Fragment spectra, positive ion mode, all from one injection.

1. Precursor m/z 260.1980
(83.0609,39), (84.0801,112) (C5H10N+), (86.0957,392) (C5H12N+), (105.1061,37), (129.1001,33), (130.0510,31), (131.0912,36), (132.1012,999) (C6H14NO2+), (143.1112,47), (147.0780,63) (C5H11N2O3+), (147.1143,88) (C6H15N2O2+), (171.1119,61), (209.0909,37), (218.1240,34), (242.1557,51), (242.1900,32), (243.1387,69), (243.1645,50), (244.1286,68), (244.1791,60), (250.1779,34), (260.1994,320) (C12H26N3O3+ precursor)
Result: Ion C12H26N3O3+, likely [M+H]+ of C12H25N3O3; structure open. Class: Carboxylic acids and derivatives. Confidence 0.93. RT 0.6 min.

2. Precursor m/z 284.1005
(83.0854,59) (C6H11+), (116.0626,35), (120.0744,66), (121.1012,57), (135.0314,87) (C5H3N4O+), (143.1099,40), (149.1310,82), (152.0575,999) (C5H6N5O+), (153.0160,40), (153.0402,51) (C5H5N4O2+), (153.0599,44), (163.1476,45), (166.0891,94), (219.2107,119), (231.1196,35), (237.2276,42), (238.1890,35), (257.2466,114), (258.2527,45), (265.2571,117), (275.2586,34), (282.1537,42)
Result: Ion C10H14N5O5+, likely [M+H]+ of C10H13N5O5; structure open. Confidence 0.90. RT 1.1 min.

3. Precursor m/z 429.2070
(84.0430,33), (126.0560,307) (C6H8NO2+), (129.1030,45) (C6H13N2O+), (138.0550,135) (C7H8NO2+), (144.0659,169) (C6H10NO3+), (168.0658,54) (C8H10NO3+), (186.0764,309) (C8H12NO4+), (187.0825,40), (204.0886,739) (C8H14NO5+), (205.0934,44), (246.1808,36), (250.1298,999) (C10H20NO6+), (251.1331,109), (366.1427,91) (C14H24NO10+ loss of C2H9NO), (412.1828,150) (C16H30NO11+ loss of NH3)
Result: Ion C16H33N2O11+, likely [M+NH4]+ of C16H29NO11; structure open. Confidence 0.95. RT 1.6 min.
Chance of each structure for C16H29NO11 [M+NH4]+: CCOC1OC(CO)C(O)C(OC2OC(CO)C(O)C(O)C2O)C1NC(C)=O (in silico): 0.19 | other: 0.81

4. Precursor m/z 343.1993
(84.0811,136) (C5H10N+), (86.0962,754) (C5H12N+), (116.0699,980), (120.0815,137) (C8H10N+), (129.1031,140) (C6H13N2O+), (136.0769,106) (C8H10NO+), (143.1187,193) (C7H15N2O+), (173.1312,151), (199.1832,458), (201.1259,223) (C12H15N3+•), (215.1348,133), (227.1769,987) (C12H23N2O2+), (229.1558,667) (C11H21N2O3+), (239.1422,324), (244.1666,185) (C11H22N3O3+ loss of C4H5NO2), (267.1360,224) (C13H19N2O4+ loss of C2H8N2O), (309.1449,594), (310.1501,126), (326.1755,719), (327.1704,216), (341.2060,146), (343.1993,999) (C15H27N4O5+ precursor)
Result: Ion C15H27N4O5+, likely [M+H]+ of C15H26N4O5; structure open. Confidence 0.94. RT 2.4 min.

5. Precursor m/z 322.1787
(84.0802,171) (C5H10N+), (86.0955,511) (C5H12N+), (110.0696,160), (116.0718,228) (C5H10NO2+), (118.0902,125), (120.0807,481) (C8H10N+), (124.0774,343), (129.1022,326) (C6H13N2O+), (130.0851,109), (136.0784,115), (143.1184,999) (C7H15N2O+), (147.1137,186) (C6H15N2O2+), (157.0986,206) (C7H13N2O2+), (166.0900,276), (171.1160,353), (175.1096,142) (C7H15N2O3+), (185.1683,126), (208.0648,296) (C13H8N2O+•), (244.1671,649), (285.2068,225), (294.1775,125), (320.1906,113)
Result: Ion C16H24N3O4+, likely [M+H]+ of C16H23N3O4; structure open. Confidence 0.96. RT 2.5 min.

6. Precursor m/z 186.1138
(84.0804,109) (C5H10N+), (111.0813,50) (C7H11O+ loss of C2H5NO2), (112.1192,60), (121.0991,35), (122.0993,30), (126.9728,42), (130.1227,40) (C7H16NO+ loss of C2O2), (137.9705,52), (140.0691,39), (140.1075,592) (C8H14NO+ loss of CH2O2), (142.0888,34), (149.0562,39), (153.0481,57), (157.1322,55), (163.1196,64), (163.9404,40), (164.0326,35), (165.0663,59), (167.0582,47), (169.1090,54), (181.1269,69), (186.1140,999) (C9H16NO3+ precursor)
Result: Ion C9H16NO3+, likely [M+H]+ of C9H15NO3; structure open. Confidence 0.91. RT 2.6 min.

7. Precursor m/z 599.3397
(86.0953,140), (136.0762,95) (C8H10NO+), (141.1032,206) (C7H13N2O+), (169.0976,540) (C8H13N2O2+), (201.1238,301) (C9H17N2O3+), (203.1418,90) (C12H17N3+•), (213.1235,80) (C10H17N2O3+), (229.1199,117), (235.1211,90), (282.1820,268) (C14H24N3O3+), (326.1723,267) (C15H24N3O5+), (371.2297,724), (372.2291,157) (C21H30N3O3+), (397.2108,310) (C18H29N4O6+), (482.2954,133), (510.2943,568) (C24H40N5O7+ loss of C3H7NO2), (511.2981,138), (596.2988,137), (597.3169,148), (597.3564,202), (597.8199,90), (599.3377,999) (C27H47N6O9+ precursor)
Result: Ion C27H47N6O9+, likely [M+H]+ of C27H46N6O9; structure open. Confidence 0.91. RT 2.9 min.

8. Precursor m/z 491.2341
(86.0952,149), (104.0541,104) (C4H10NS+), (116.0721,99) (C5H10NO2+), (120.0804,279) (C8H10N+), (129.1012,57), (136.0753,124) (C8H10NO+), (145.0608,73) (C5H9N2O3+), (201.1053,247) (C9H17N2OS+), (215.1399,81) (C10H19N2O3+), (217.1334,232) (C13H17N2O+), (219.1517,124), (229.1015,256), (229.1429,64), (245.1314,105), (263.1406,127) (C14H19N2O3+), (360.1942,70), (376.1708,377) (C19H26N3O3S+), (377.1713,73), (488.2422,59), (488.3174,66), (489.2265,52), (491.2324,999) (C24H35N4O5S+ precursor)
Result: Ion C24H35N4O5S+, likely [M+H]+ of C24H34N4O5S; structure open. Confidence 0.90. RT 3.4 min.
Chance of each structure for C24H34N4O5S [M+H]+: CSCCC(N)C(=O)N1CCCC1C(=O)NC(Cc1ccccc1)C(=O)N1CCCC1C(=O)O (in silico): 0.22 | other: 0.78

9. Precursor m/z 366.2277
(79.0537,92) (C6H7+), (81.0707,88) (C6H9+), (133.1016,86) (C10H13+), (155.0871,107) (C12H11+), (181.0999,127), (194.0813,92) (C10H12NO3+), (211.1132,310), (212.1149,112), (227.1463,114), (254.0775,91), (267.1757,999) (C19H23O+ loss of CH9NO4), (285.1852,217) (C19H25O2+ loss of CH7NO3), (293.2186,89), (313.1782,312), (329.2117,101), (331.1939,769) (C20H27O4+ loss of H2O + NH3), (332.1979,154), (347.1154,88), (347.1840,124), (364.1945,119), (364.2140,153), (364.2585,115)
Result: Ion formula C20H32NO5+; adduct and structure open. Confidence 0.98. RT 4.0 min.

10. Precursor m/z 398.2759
(103.0756,93) (C5H11O2+), (117.0903,68) (C6H13O2+), (125.0977,32), (131.0705,788) (C6H11O3+), (132.0749,54), (189.1120,198) (C9H17O4+), (247.1531,98), (285.2177,66), (305.1921,41), (381.2498,999) (C18H37O8+ loss of NH3), (382.2543,118), (396.1958,34), (396.2532,34)
Result: Ion C18H40NO8+, likely [M+NH4]+ of C18H36O8; structure open. Confidence 0.95. RT 4.2 min.
Chance of each structure for C18H36O8 [M+NH4]+: CC(O)COC(C)COC(C)COC(C)COC(C)COC(C)C(=O)O (in silico): 0.14 | CC(O)COC(C)COC(C)COC(C)COC(C)COCCC(=O)O: 0.07 | CC(O)COC(C)COC(C)COC(C)C(=O)OC(C)COC(C)CO: 0.07 | other: 0.72

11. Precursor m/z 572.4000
(99.0810,76) (C6H11O+), (103.0742,168), (117.0912,92) (C6H13O2+), (131.0718,963) (C6H11O3+), (132.0746,51), (149.0990,56), (189.1123,284) (C9H17O4+), (247.1568,181) (C15H21NO2+•), (251.1872,61) (C12H27O5+), (305.1958,126) (C15H29O6+), (306.1993,51), (357.2764,108), (363.2367,44), (471.2886,44), (505.3369,294) (C26H49O9+ loss of CH9NO2), (516.3771,51), (555.3723,635) (C27H55O11+ loss of NH3), (556.3740,121), (569.2891,50), (569.3283,63), (570.3647,65), (572.4031,999) (C27H58NO11+ precursor)
Result: Ion C27H58NO11+, likely [M+NH4]+ of C27H54O11; structure open. Confidence 0.95. RT 5.7 min.

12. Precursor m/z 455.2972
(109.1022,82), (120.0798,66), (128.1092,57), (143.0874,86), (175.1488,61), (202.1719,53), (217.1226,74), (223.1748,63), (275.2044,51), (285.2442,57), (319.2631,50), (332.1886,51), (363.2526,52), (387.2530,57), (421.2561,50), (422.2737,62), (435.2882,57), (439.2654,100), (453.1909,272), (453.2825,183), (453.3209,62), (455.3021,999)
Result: No annotation. RT 6.1 min.

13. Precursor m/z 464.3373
(145.1040,92), (147.1185,66) (C11H15+), (149.1315,63), (159.1165,98) (C12H15+), (187.1567,61), (201.1629,95) (C15H21+), (211.1462,72), (229.1598,75) (C16H21O+), (243.1862,68), (321.2617,155), (339.2670,169) (C24H35O+), (340.2701,62), (428.3169,999) (C27H42NO3+ loss of 2 H2O), (429.3246,265) (C27H43NO3+•), (430.3199,107), (443.2812,89), (446.3251,282) (C27H44NO4+ loss of H2O), (447.3322,113), (448.3434,92), (461.3196,64), (462.2603,66), (464.3381,293) (C27H46NO5+ precursor)
Result: Ion C27H46NO5+, likely [M+H]+ of C27H45NO5; structure open. Class: Steroids and steroid derivatives. Confidence 0.92. RT 6.2 min.

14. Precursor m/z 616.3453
(86.0601,30) (C4H8NO+), (147.1159,22), (152.0717,21), (170.0833,21), (188.0922,64) (C8H14NO4+), (204.0885,34) (C8H14NO5+), (207.0065,92) (C6H8O6P+), (243.0269,97) (C6H12O8P+), (268.0578,47) (C8H15NO7P+), (286.0696,658) (C8H17NO8P+), (287.0705,83), (313.2771,103), (314.2843,40) (C22H36N+), (532.3016,51), (580.3256,28) (C27H51NO10P+ loss of 2 H2O), (598.3418,63) (C27H53NO11P+ loss of H2O), (613.3618,29), (614.3932,21), (616.3457,999) (C27H55NO12P+ precursor)
Result: Ion C27H55NO12P+, likely [M+H]+ of C27H54NO12P; structure open. Confidence 0.90. RT 7.3 min.

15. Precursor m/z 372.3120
(81.0691,146) (C6H9+), (83.0846,47) (C6H11+), (95.0855,124) (C7H11+), (109.1007,96) (C8H13+), (121.1009,70) (C9H13+), (123.1168,112) (C9H15+), (135.1169,53) (C10H15+), (137.1330,68) (C10H17+), (149.1324,63) (C11H17+), (151.1486,52) (C11H19+), (161.1317,51), (163.1492,69) (C12H19+), (165.1640,54) (C12H21+), (175.1486,59) (C13H19+), (179.1811,61) (C13H23+), (245.2277,436) (C18H29+), (246.2312,66), (263.2383,999) (C18H31O+), (264.2415,207), (337.2745,302) (C21H37O3+ loss of H2O + NH3), (338.2803,68), (355.2842,126)
Result: [M+NH4]+ of C21H38O4. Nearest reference: MG 18:2; the fit is partial. Double-bond position and branching are not determined. RT 9.1 min.

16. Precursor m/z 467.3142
(98.9855,40), (127.0168,140) (C2H8O4P+), (155.0116,180) (C3H8O5P+), (183.0434,552), (184.0448,30), (201.0540,122), (341.3068,999) (C21H41O3+), (342.3102,139), (343.3145,43), (447.3475,61), (449.3041,274) (C23H46O6P+ loss of H2O), (450.3090,54)
Result: Ion C23H48O7P+, likely [M+H]+ of C23H47O7P; structure open. Class: Glycerophospholipids. Confidence 0.88. RT 9.9 min.
Chance of each structure for C23H47O7P [M+H]+: CCCCCCCCCCCCCCCCCC(=O)OCC(O)COP(=O)(O)OCC (in silico): 0.15 | CCCCCCCCCCCCCCCCCC(=O)OCC(O)COP(=O)(OC)OC (in silico): 0.06 | other: 0.79

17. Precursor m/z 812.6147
(124.9994,66) (C2H6O4P+), (184.0744,999) (C5H15NO4P+), (185.0784,52), (810.6008,185), (812.6161,158) (C46H87NO8P+ precursor)
Result: Level 3: PC 38:3 | C46H86NO8P | [M+H]+. RT 9.9 min.

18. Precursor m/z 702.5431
(125.0012,86) (C2H6O4P+), (184.0749,975), (265.2537,69) (C18H33O+), (266.2840,126) (C18H36N+), (279.2716,108), (308.2982,116) (C20H38NO+), (311.2550,90), (313.2795,281) (C22H35N+•), (325.2761,122) (C20H37O3+), (339.2908,929) (C21H39O3+), (340.2940,130), (349.2710,229), (354.3038,75) (C21H40NO3+), (364.2647,294), (378.2781,127), (379.2885,86), (390.2854,87), (462.2941,96), (561.5270,402) (C37H69O3+), (563.5031,238) (C36H67O4+), (700.5237,102), (702.5438,999) (C39H77NO7P+ precursor)
Result: Ion formula C39H77NO7P+; adduct and structure open. Confidence 0.98. RT 10.0 min.

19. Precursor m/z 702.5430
(184.0752,629), (266.2874,74), (279.2699,107) (C19H35O+), (308.2996,60), (311.2591,66) (C19H35O3+), (313.2767,253) (C19H37O3+), (314.2736,58), (325.2718,98), (339.2913,999) (C21H39O3+), (340.2951,133), (349.2734,186) (C22H37O3+), (364.2625,374), (365.2651,63), (390.2752,74) (C20H41NO4P+), (462.2960,89) (C23H45NO6P+), (561.5256,410) (C37H69O3+), (562.5240,176) (C36H68NO3+), (563.5296,66), (564.5074,54), (699.4938,95), (700.5276,132), (702.5447,939) (C39H77NO7P+ precursor)
Result: Ion formula C39H77NO7P+; adduct and structure open. Confidence 1.00. RT 10.7 min.

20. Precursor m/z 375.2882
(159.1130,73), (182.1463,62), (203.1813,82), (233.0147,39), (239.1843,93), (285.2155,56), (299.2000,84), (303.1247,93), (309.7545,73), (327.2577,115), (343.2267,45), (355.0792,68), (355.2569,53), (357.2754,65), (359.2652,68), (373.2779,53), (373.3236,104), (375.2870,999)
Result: Unknown. RT 11.0 min.

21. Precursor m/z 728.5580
(184.0743,999) (C5H15NO4P+), (185.0807,49) (C9H13O4+), (308.2964,45) (C20H38NO+), (337.2735,212) (C21H37O3+), (338.2827,46), (339.2916,488) (C21H39O3+), (340.2938,89), (363.2903,52) (C23H39O3+), (364.2593,60), (390.2774,208), (392.2924,61) (C20H43NO4P+), (462.2978,85) (C23H45NO6P+), (585.5248,135) (C39H69O3+), (587.5426,237) (C39H71O3+), (588.5440,128), (591.5350,113) (C38H71O4+), (592.5336,52) (C37H70NO4+), (685.4354,211), (686.4359,96), (725.5223,67), (726.5394,290), (728.5582,866) (C41H79NO7P+ precursor)
Result: Best ion formula, uncertain: C41H79NO7P+. Class: Glycerophospholipids. Confidence 0.75. RT 11.4 min.

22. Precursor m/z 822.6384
(86.0964,33), (125.0010,37), (184.0746,999) (C5H15NO4P+), (185.0784,97), (818.6016,34), (819.6017,40), (820.6228,81), (822.6356,270) (C48H89NO7P+ precursor)
Result: ether phosphatidylcholine; PC O-40:5; C48H88NO7P; [M+H]+. RT 11.6 min.

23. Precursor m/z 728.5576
(184.0746,999) (C5H15NO4P+), (337.2744,333) (C21H37O3+), (338.2786,80), (339.2901,541) (C21H39O3+), (340.2948,88), (363.2913,69) (C23H39O3+), (390.2748,214) (C24H38O4+•), (391.2783,54), (392.2922,123) (C20H43NO4P+), (460.2824,42) (C23H43NO6P+), (462.2957,56) (C23H45NO6P+), (585.5305,72) (C39H69O3+), (586.5234,43) (C38H68NO3+), (587.5399,290) (C39H71O3+), (588.5481,104) (C35H75NO3P+), (589.5524,97), (590.5523,55) (C38H72NO3+), (591.5354,121) (C38H71O4+), (685.4348,202), (686.4369,86), (726.5418,143), (728.5585,623) (C41H79NO7P+ precursor)
Result: Ion formula C41H79NO7P+; adduct and structure open. Confidence 1.00. RT 11.9 min.

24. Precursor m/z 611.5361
(115.0863,340) (C5H11N2O+), (116.0714,27) (C5H10NO2+), (116.0851,21), (117.0719,21), (119.0868,38) (C9H11+), (159.0757,30) (C6H11N2O3+), (184.0775,30) (C12H10NO+), (237.2262,59), (280.2627,39) (C18H34NO+), (306.2823,22) (C20H36NO+), (333.2921,32) (C21H37N2O+), (351.3040,230) (C21H39N2O2+), (352.2922,72), (353.2906,30), (357.3157,24), (358.3150,25), (369.3134,205) (C21H41N2O3+), (370.3094,41), (387.3198,48), (593.5311,29) (C36H69N2O4+ loss of H2O), (609.4777,31), (611.5373,999) (C36H71N2O5+ precursor)
Result: Ion C36H71N2O5+, likely [M+H]+ of C36H70N2O5; structure open. Class: Carboxylic acids and derivatives. Confidence 0.95. RT 12.0 min.
Chance of each structure for C36H70N2O5 [M+H]+: CCCCCCCCCCCCCC(CC(=O)NC(CCCN)C(=O)O)OC(=O)CCCCCCCCCCCC(C)C (in silico): 0.08 | CCCCCCCCCCCCCCC(=O)OC(CCCCCCCCCCCCC)CC(=O)NC(CCCN)C(=O)O (in silico): 0.03 | CC(C)CCCCCCCCCCCC(=O)OC(CCCCCCCCCCC(C)C)CC(=O)NC(CCCN)C(=O)O (in silico): 0.03 | other: 0.86

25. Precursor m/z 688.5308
(121.0979,78), (123.1136,103), (184.0747,999) (C5H15NO4P+), (185.0820,76) (C9H13O4+), (250.2527,163) (C17H32N+), (280.3067,90), (299.2611,96), (311.2599,160) (C19H35O3+), (325.2722,132), (339.2916,160) (C21H39O3+), (364.2640,181), (434.2664,78) (C21H41NO6P+), (506.4915,87) (C33H64NO2+), (551.5017,80) (C35H67O4+), (668.5513,132), (669.5571,97), (685.4354,546), (685.5391,435), (686.4356,222), (686.4879,96), (686.5496,174), (688.5244,331) (C38H75NO7P+ precursor)
Result: ether phosphatidylcholine; PC O-30:2; C38H74NO7P; [M+H]+. RT 12.2 min.

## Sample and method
Source: Mus musculus
Acquired on: maXis
Preparation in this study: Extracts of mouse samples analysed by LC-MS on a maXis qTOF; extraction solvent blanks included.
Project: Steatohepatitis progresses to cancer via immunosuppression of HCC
